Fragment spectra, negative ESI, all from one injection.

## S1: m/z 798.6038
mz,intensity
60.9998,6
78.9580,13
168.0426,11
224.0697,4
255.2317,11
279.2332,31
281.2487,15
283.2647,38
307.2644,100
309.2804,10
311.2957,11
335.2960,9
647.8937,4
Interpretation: C45H85NO8P-; most likely C45H86NO8P as [M-H]-. No structure assigned. Likely class: Glycerophospholipids. Observed at 668 s.
Structure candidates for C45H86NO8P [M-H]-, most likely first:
- CCCCCC=CCC=CCCCCCCCCCC(=O)OC(COC(=O)CCCCCCCCCCCCCCCCC)COP(=O)(O)OCCN(C)C: 0.18
- CCCCCC=CCC=CCCCCCCCCCC(=O)OCC(COP(=O)(O)OCCN(C)C)OC(=O)CCCCCCCCCCCCCCCCC: 0.11
- none of these: 0.71

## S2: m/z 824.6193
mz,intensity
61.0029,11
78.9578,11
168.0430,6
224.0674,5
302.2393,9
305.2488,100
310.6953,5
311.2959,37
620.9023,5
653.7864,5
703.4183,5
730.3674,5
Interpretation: The ion is C47H87NO8P-. This ion alone may not settle the call. Observed at 683 s.

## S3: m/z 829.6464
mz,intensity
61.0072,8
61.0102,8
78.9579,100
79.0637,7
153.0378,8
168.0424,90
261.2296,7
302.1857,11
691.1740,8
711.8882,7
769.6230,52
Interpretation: Fragments are those of a sphingomyelin. Mass fits SM 40:2;O2, C45H89N2O6P, as [M+HCOO]-. Observed at 666 s.

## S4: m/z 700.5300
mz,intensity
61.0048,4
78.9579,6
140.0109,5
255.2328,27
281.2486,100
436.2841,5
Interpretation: C39H75NO7P-; most likely C39H76NO7P as [M-H]-. No structure assigned. Likely class: Glycerophospholipids. Observed at 658 s.

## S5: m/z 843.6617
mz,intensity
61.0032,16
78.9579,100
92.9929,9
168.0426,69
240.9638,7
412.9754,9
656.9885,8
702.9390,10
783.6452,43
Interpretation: Lipid: SM 41:2;O2 (C46H91N2O6P, [M+HCOO]-). Observed at 694 s.

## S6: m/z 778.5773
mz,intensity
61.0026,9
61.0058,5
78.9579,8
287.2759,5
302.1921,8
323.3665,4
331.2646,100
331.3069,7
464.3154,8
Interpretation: C45H81NO7P-; most likely C45H82NO7P as [M-H]-. No structure assigned. Likely class: Glycerophospholipids. Observed at 684 s.

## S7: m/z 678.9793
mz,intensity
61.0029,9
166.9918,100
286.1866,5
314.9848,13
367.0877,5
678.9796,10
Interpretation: Unknown. Observed at 674 s.

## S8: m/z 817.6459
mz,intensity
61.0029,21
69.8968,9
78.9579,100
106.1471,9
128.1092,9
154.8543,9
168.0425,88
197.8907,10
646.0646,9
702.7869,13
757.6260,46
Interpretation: Level 3: SM 39:1;O2 | C44H89N2O6P | [M+HCOO]-. Only the total of carbons and double bonds is known. Observed at 694 s.

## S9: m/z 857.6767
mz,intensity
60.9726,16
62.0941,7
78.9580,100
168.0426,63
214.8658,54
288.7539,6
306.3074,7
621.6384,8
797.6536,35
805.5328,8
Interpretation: [M+HCOO]- of SM 42:2;O2, C47H93N2O6P (rule-based lipid annotation). Observed at 710 s.

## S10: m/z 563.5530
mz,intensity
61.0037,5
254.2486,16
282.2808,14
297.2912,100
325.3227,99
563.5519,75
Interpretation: C36H71N2O2-; most likely C36H72N2O2 as [M-H]-. No structure assigned. Observed at 685 s.
Structure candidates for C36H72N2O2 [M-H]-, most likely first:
- N-[2-(hexadecanoylamino)ethyl]octadecanamide, CCCCCCCCCCCCCCCCCC(=O)NCCNC(=O)CCCCCCCCCCCCCCC: 0.46
- none of these: 0.54

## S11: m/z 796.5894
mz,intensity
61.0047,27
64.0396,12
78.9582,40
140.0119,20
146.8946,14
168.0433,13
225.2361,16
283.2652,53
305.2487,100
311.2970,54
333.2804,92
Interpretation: [M-H]- of PE 40:3, C45H84NO8P (rule-based lipid annotation). Sum composition; the individual chains are not resolved. Observed at 690 s.

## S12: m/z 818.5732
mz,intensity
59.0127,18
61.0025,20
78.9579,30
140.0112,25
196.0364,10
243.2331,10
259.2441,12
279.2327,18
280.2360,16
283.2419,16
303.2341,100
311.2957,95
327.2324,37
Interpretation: C47H81NO8P-; most likely C47H82NO8P as [M-H]-. No structure assigned. Likely class: Glycerophospholipids. Observed at 661 s.

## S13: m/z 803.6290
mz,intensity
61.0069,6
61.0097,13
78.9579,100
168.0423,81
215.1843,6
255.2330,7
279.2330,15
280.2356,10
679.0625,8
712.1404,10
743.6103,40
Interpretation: Level 3: SM 38:1;O2 | C43H87N2O6P | [M+HCOO]-. Observed at 669 s.

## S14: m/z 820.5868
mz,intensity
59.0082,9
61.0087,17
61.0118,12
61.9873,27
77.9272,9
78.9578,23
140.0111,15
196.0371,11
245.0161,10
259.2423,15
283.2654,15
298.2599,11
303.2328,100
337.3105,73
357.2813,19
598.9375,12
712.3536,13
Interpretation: Head-group and chain ions give phosphatidylethanolamine: PE 20:4_22:1, C47H84NO8P, [M-H]-. Observed at 673 s.

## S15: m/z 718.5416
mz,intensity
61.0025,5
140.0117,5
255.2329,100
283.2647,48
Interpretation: phosphatidylethanolamine; PE 16:0_18:0; C39H78NO8P; [M-H]-. Observed at 677 s.

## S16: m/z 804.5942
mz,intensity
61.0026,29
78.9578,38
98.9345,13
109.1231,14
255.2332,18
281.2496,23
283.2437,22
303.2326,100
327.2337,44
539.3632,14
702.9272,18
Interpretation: Unassigned. Observed at 691 s.

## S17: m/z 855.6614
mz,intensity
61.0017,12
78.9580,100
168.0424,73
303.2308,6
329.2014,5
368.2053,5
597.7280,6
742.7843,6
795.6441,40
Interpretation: Lipid: SM 42:3;O2 (C47H91N2O6P, [M+HCOO]-). Observed at 667 s.

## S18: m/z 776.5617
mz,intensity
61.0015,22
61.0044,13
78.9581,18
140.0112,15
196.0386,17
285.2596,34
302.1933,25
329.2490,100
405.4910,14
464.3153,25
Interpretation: C45H79NO7P-; most likely C45H80NO7P as [M-H]-. No structure assigned. Likely class: Glycerophospholipids. Observed at 674 s.

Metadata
Species: Mus musculus
Mass spectrometer: Thermo Q Exactive HF-X Orbitrap
Preparation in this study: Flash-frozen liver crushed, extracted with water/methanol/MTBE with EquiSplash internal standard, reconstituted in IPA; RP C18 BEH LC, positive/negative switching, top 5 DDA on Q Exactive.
Run details: method: reversed phase C18 lipidomics, positive/negative switching; extract: water/methanol/MTBE liquid-liquid partition; strain: C57BL/6J; genotype: wild type; material: liver
Study: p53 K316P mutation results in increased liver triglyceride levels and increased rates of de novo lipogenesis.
